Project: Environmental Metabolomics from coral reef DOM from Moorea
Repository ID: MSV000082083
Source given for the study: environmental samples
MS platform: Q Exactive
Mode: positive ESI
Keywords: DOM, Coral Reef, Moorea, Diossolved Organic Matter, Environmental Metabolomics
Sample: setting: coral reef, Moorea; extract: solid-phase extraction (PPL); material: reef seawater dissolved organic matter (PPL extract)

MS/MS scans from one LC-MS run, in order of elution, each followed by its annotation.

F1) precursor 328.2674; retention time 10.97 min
Big peaks, >30%: 81.0702 [C6H9+], 83.0858 [C6H11+], 95.0857 [C7H11+], 97.1014 [C7H13+], 109.1014 [C8H13+], 114.0916 [C6H12NO+], 121.1014 [C9H13+], 123.1170 [C9H15+], 133.1014 [C10H13+], 147.1171 [C11H15+], 245.2268 [C18H29+ loss of CH9NOS], 263.2372 [C18H31O+ loss of CH7NS], 280.2638 [C18H34NO+ loss of CH4S], 328.2650 [precursor] | Mid-size peaks, 5-30%: 86.0967 [C5H12N+], 93.0701 [C7H9+], 107.0857 [C8H11+], 119.0858 [C9H11+], 135.1171 [C10H15+], 149.1329 [C11H17+], 161.1328 [C12H17+], 311.2401 [C19H35OS+ loss of NH3]
Annotation: Tentative composition C19H38NOS+. Another ion of the same compound would help confirm this.

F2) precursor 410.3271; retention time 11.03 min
Big peaks, >30%: 123.1170 [C9H15+] | Mid-size peaks, 5-30%: 81.0701 [C6H9+], 343.2637 [C23H35O2+ loss of CH9NO2], 361.2745 [C23H37O3+ loss of CH7NO] | Small peaks, <5%: 83.0857, 95.0857 [C7H11+], 109.1015, 121.1014, 137.1327, 139.1119 [C9H15O+], 333.2790 [C22H37O2+ loss of C2H7NO2]
Annotation: C24H44NO4+; most likely C24H40O4 as [M+NH4]+. No structure assigned.

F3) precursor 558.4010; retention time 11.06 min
Big peaks, >30%: 193.1589 [C13H21O+], 221.1539 [C14H21O2+], 239.1643 [C14H23O3+], 355.2483 [C20H35O5+] | Mid-size peaks, 5-30%: 81.0700 [C6H9+], 83.0855 [C6H11+], 95.0857 [C7H11+], 99.0807 [C6H11O+], 109.1013 [C8H13+], 113.0597 [C6H9O2+], 119.0855 [C9H11+], 121.1015 [C9H13+], 133.1015 [C10H13+], 135.1170 [C10H15+], 137.0964 [C9H13O+], 163.1118 [C11H15O+], 171.1384 [C10H19O2+], 175.1478 [C13H19+], 509.3511 | Small peaks, <5%: 107.0858 [C8H11+], 123.1169 [C9H15+], 183.1015 [C10H15O3+]
Annotation: C30H56NO8+; most likely C30H52O8 as [M+NH4]+. No structure assigned.

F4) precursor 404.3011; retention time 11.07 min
Big peaks, >30%: 241.2164 [C15H29O2+], 267.2319 [C17H31O2+], 269.2112 [C16H29O3+], 327.2531 [C19H35O4+ loss of C2H7NO2] | Mid-size peaks, 5-30%: 81.0691 [C6H9+], 95.0856 [C7H11+], 151.1483 [C11H19+], 191.1796 [C14H23+], 207.2110 [C15H27+], 209.1901 [C14H25O+], 225.2216 [C15H29O+], 249.2215, 277.2159 [C18H29O2+], 309.2422 [C19H33O3+ loss of C2H9NO3] | Small peaks, <5%: 97.1013, 109.1013 [C8H13+], 155.1433, 231.2108, 363.2511
Annotation: C21H42NO6+; most likely C21H38O6 as [M+NH4]+. No structure assigned.

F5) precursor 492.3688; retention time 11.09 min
Big peaks, >30%: 193.1225 [C12H17O2+], 359.2222, 421.3106 [C29H41O2+ loss of H9NO3], 457.3320 [C29H45O4+ loss of H2O + NH3], 475.3422 [C29H47O5+ loss of NH3] | Mid-size peaks, 5-30%: 83.0857 [C6H11+], 123.1169 [C9H15+], 147.1169 [C11H15+], 153.0912 [C9H13O2+], 165.1277 [C11H17O+], 185.1327 [C14H17+], 211.1326 [C12H19O3+], 241.1953 [C18H25+], 251.1795 [C19H23+], 305.2130, 355.2643, 377.2326 [C22H33O5+], 393.3157 [C28H41O+ loss of CH9NO4], 403.3000 [C29H39O+ loss of H11NO4], 411.3263 [C28H43O2+ loss of CH7NO3], 429.3370 [C28H45O3+ loss of CH5NO2], 439.3214 [C29H43O3+ loss of 2 H2O + NH3]
Annotation: C29H50NO5+; most likely C29H46O5 as [M+NH4]+. No structure assigned.

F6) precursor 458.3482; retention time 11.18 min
Big peaks, >30%: 321.2789 [C21H37O2+], 363.2896 [C23H39O3+ loss of C2H9NO3], 381.3004 [C23H41O4+ loss of C2H7NO2], 391.2850 [C24H39O4+ loss of CH9NO2] | Mid-size peaks, 5-30%: 95.0856 [C7H11+], 109.1013 [C8H13+], 195.1383 [C12H19O2+], 205.1225 [C13H17O2+], 209.1537 [C13H21O2+], 223.1691 [C14H23O2+], 237.1846 [C15H25O2+], 245.2267 [C18H29+], 255.1598 [C14H23O4+], 263.2369 [C18H31O+], 269.1744 [C15H25O4+], 283.1905 [C16H27O4+], 297.2063 [C17H29O4+], 303.2682, 311.2220 [C18H31O4+], 325.2378 [C19H33O4+], 331.2635 [C22H35O2+], 427.3060 [C24H43O6+ loss of CH5N]
Annotation: C25H48NO6+; most likely C25H44O6 as [M+NH4]+. No structure assigned.

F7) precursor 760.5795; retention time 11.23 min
Big peaks, >30%: 89.0599 [C4H9O2+], 133.0861 [C6H13O3+] | Mid-size peaks, 5-30%: 85.1014 [C6H13+], 87.0443 [C4H7O2+], 97.1013 [C7H13+], 117.0912 [C6H13O2+], 177.1124 [C8H17O4+], 285.2785 [C18H37O2+] | Small peaks, <5%: 83.0857, 111.1169, 131.0707, 221.1390, 447.3475, 760.5804 [precursor]
Annotation: C38H82NO13+; most likely C38H78O13 as [M+NH4]+. No structure assigned.
Structure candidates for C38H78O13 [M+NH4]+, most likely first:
- 0.30 CCCCCCCCCCCCCCOCCOCCOCCOCCOCCOCCOCCOCCOCCOCCOCCOCCO
- 0.70 none of these

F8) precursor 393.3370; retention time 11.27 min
Big peaks, >30%: 83.0858 [C6H11+], 95.0857 [C7H11+], 123.1170 [C9H15+], 137.1328 [C10H17+], 393.3352 [precursor] | Mid-size peaks, 5-30%: 81.0701 [C6H9+], 97.1014 [C7H13+], 109.1014 [C8H13+], 111.1171 [C8H15+], 151.1484 [C11H19+], 221.2273 [C16H29+], 239.2369 [C16H31O+], 319.3361 [C23H43+ loss of C2H2O3], 347.3307 [C24H43O+ loss of CH2O2] | Small peaks, <5%: 98.9841, 125.1333, 135.1172 [C10H15+], 147.1170, 267.2318, 329.3210 [C24H41+ loss of CH2O2 + H2O]
Annotation: The ion is C25H45O3+.

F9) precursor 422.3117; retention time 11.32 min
Big peaks, >30%: 75.0444 [C3H7O2+], 85.1014 [C6H13+], 103.0391 [C4H7O3+], 117.0548 [C5H9O3+] | Mid-size peaks, 5-30%: 81.0701 [C6H9+], 83.0857 [C6H11+], 89.0599 [C4H9O2+], 95.0857 [C7H11+], 97.1014 [C7H13+], 104.0472, 109.1012 [C8H13+], 111.1170 [C8H15+], 120.0659, 135.0655 [C5H11O4+], 205.1954 [C15H25+], 223.1181 [C9H19O6+], 223.2057 [C15H27O+], 255.2321 [C16H31O2+], 345.2625 | Small peaks, <5%: 85.0286 [C4H5O2+], 135.1172 [C10H15+], 195.1238 [C8H19O5+]
Annotation: Tentative composition C21H44NO7+.

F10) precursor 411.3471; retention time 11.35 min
Big peaks, >30%: 83.0857 [C6H11+], 123.1170 [C9H15+], 137.1326 [C10H17+] | Mid-size peaks, 5-30%: 81.0701 [C6H9+], 95.0856 [C7H11+], 97.1013 [C7H13+], 109.1013 [C8H13+], 111.1167 [C8H15+], 135.1171 [C10H15+], 151.1482 [C11H19+], 221.2268 [C16H29+], 239.2372 [C16H31O+], 267.2319 [C17H31O2+], 319.3362 [C23H43+ loss of C2H4O4], 329.3199 [C24H41+ loss of CH6O4], 347.3313 [C24H43O+ loss of CH2O2 + H2O], 365.3421 [C24H45O2+ loss of CH2O2] | Small peaks, <5%: 85.1013 [C6H13+], 151.1125, 165.1645, 263.2738 [C19H35+], 283.2640
Annotation: The ion is C25H47O4+.

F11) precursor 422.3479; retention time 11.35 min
Big peaks, >30%: 89.0599, 117.0547 [C5H9O3+] | Mid-size peaks, 5-30%: 81.0701 [C6H9+], 83.0857 [C6H11+], 85.1013 [C6H13+], 87.0443 [C4H7O2+], 95.0858 [C7H11+], 97.1012 [C7H13+], 109.1013 [C8H13+], 133.0860, 163.0970 [C7H15O4+], 177.1128, 195.1228 [C8H19O5+], 223.1177 [C9H19O6+], 291.2692 [C20H35O+], 308.2945 [C20H38NO+], 391.3422 | Small peaks, <5%: 390.3177
Annotation: The ion is C22H48NO6+.

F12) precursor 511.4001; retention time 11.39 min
Big peaks, >30%: 123.1170 [C9H15+], 151.1119 [C10H15O+], 183.1384 [C11H19O2+], 387.3627 [C27H47O+], 415.3575 [C28H47O2+ loss of C2H8O4], 433.3683 [C28H49O3+ loss of C2H6O3] | Mid-size peaks, 5-30%: 81.0701 [C6H9+], 83.0858 [C6H11+], 95.0858 [C7H11+], 97.1016 [C7H13+], 109.1014 [C8H13+], 133.1013 [C10H13+], 191.1436 [C13H19O+], 239.2370 [C16H31O+], 245.2267 [C18H29+], 267.2326 [C17H31O2+], 277.2890 [C20H37+], 289.2531 [C20H33O+], 305.2839 [C21H37O+], 397.3468 [C28H45O+], 405.3749, 443.3528 [C29H47O3+ loss of CH8O3]
Annotation: C30H55O6+; most likely C30H54O6 as [M+H]+. No structure assigned.
